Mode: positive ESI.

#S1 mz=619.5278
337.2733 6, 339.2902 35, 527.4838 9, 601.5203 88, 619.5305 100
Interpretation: Ion C39H71O5+, likely [M+H]+ of C39H70O5; structure open. Class: Glycerolipids. Elutes at 7.8 min.
Peaks:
337.2733 C21H37O3+
339.2902 C21H39O3+
527.4838 C36H63O2+ (loss of C3H8O3)
601.5203 C39H69O4+ (loss of H2O)
619.5305 C39H71O5+ precursor

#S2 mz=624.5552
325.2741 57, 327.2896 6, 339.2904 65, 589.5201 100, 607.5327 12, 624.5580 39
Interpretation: [M+NH4]+ of DG 17:1_18:1, C38H70O5 (rule-based lipid annotation). Elutes at 7.8 min.
Peaks:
325.2741 C20H37O3+
327.2896 C20H39O3+
339.2904 C21H39O3+
589.5201 C38H69O4+ (loss of H2O + NH3)
607.5327 C38H71O5+ (loss of NH3)
624.5580 C38H74NO5+ precursor

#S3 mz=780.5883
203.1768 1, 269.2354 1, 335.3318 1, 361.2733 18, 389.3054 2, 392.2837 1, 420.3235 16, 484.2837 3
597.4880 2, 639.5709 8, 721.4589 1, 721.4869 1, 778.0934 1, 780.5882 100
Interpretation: Ion C45H83NO7P+, likely [M+H]+ of C45H82NO7P; structure open. Elutes at 7.8 min.
Peaks:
335.3318 C23H43O+
361.2733 C23H37O3+
389.3054 C25H41O3+
484.2837 C25H43NO6P+
639.5709 C43H75O3+
780.5882 C45H83NO7P+ precursor

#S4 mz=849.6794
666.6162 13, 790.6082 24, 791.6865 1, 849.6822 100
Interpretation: [M+Na]+ of SM 43:2;O2, C48H95N2O6P. Elutes at 7.8 min.
Peaks:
790.6082 C45H86NNaO6P+ (loss of C3H9N)
849.6822 C48H95N2NaO6P+ precursor

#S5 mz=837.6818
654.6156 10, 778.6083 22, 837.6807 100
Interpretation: [M+Na]+ of SM 42:1;O2, C47H95N2O6P. Elutes at 7.9 min.
Peaks:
778.6083 C44H86NNaO6P+ (loss of C3H9N)
837.6807 C47H95N2NaO6P+ precursor

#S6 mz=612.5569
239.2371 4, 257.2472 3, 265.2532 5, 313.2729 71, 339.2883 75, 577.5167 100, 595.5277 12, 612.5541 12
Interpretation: diacylglycerol; DG 16:0_18:1; C37H70O5; [M+NH4]+. Elutes at 7.9 min.
Peaks:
239.2371 C16H31O+
265.2532 C18H33O+
313.2729 C19H37O3+
339.2883 C21H39O3+
577.5167 C37H69O4+ (loss of H2O + NH3)
595.5277 C37H71O5+ (loss of NH3)
612.5541 C37H74NO5+ precursor

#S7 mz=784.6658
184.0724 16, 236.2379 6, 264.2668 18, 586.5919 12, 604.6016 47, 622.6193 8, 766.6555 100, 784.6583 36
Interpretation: Ion C46H90NO8+, likely [M+H]+ of C46H89NO8; structure open. Elutes at 7.9 min.
Peaks:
184.0724 C9H12O4+•
236.2379 C16H30N+
264.2668 C18H34N+
586.5919 C40H76NO+
604.6016 C40H78NO2+
766.6555 C46H88NO7+ (loss of H2O)
784.6583 C46H90NO8+ precursor

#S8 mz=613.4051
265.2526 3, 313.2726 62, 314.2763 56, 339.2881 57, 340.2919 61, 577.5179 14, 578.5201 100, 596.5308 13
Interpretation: No annotation. Elutes at 8.0 min.

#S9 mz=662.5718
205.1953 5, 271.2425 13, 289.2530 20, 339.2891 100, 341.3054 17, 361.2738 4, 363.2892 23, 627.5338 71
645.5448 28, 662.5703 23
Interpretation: DG 18:1_20:3, C41H72O5, [M+NH4]+; diacylglycerol by its class-specific fragments. Elutes at 8.0 min.
Peaks:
205.1953 C15H25+
271.2425 C20H31+
289.2530 C20H33O+
339.2891 C21H39O3+
341.3054 C21H41O3+
363.2892 C23H39O3+
627.5338 C41H71O4+ (loss of H2O + NH3)
645.5448 C41H73O5+ (loss of NH3)
662.5703 C41H76NO5+ precursor

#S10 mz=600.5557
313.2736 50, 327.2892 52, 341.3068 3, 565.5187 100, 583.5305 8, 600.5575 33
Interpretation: Level 3: DG 16:0_17:0 | C36H70O5 | [M+NH4]+. Elutes at 8.0 min.
Peaks:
313.2736 C19H37O3+
327.2892 C20H39O3+
565.5187 C36H69O4+ (loss of H2O + NH3)
583.5305 C36H71O5+ (loss of NH3)
600.5575 C36H74NO5+ precursor

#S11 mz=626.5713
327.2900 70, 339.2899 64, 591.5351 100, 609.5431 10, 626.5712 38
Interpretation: Lipid: DG 17:0_18:1 (C38H72O5, [M+NH4]+). Chain lengths come from the fragments; sn-positions and double-bond positions are open. Elutes at 8.1 min.
Peaks:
327.2900 C20H39O3+
339.2899 C21H39O3+
591.5351 C38H71O4+ (loss of H2O + NH3)
609.5431 C38H73O5+ (loss of NH3)
626.5712 C38H76NO5+ precursor

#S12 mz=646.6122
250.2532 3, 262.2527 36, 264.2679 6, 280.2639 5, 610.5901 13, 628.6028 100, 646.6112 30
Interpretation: Ion C42H80NO3+, likely [M+H]+ of C42H79NO3; structure open. Class: Sphingolipids. Elutes at 8.1 min.
Peaks:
262.2527 C18H32N+
264.2679 C18H34N+
280.2639 C18H34NO+
610.5901 C42H76NO+ (loss of 2 H2O)
628.6028 C42H78NO2+ (loss of H2O)
646.6112 C42H80NO3+ precursor

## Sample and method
Organism: Homo sapiens
Time: 24 hours
Strain: HuH-7_Lok
Method: positive mode QTOF
Dose: 200 uM
Genotype: TM6SF2 E167K overexpression
Treatment: BSA-oleic acid
Material: cells
Medium: delipidated serum DMEM
Project: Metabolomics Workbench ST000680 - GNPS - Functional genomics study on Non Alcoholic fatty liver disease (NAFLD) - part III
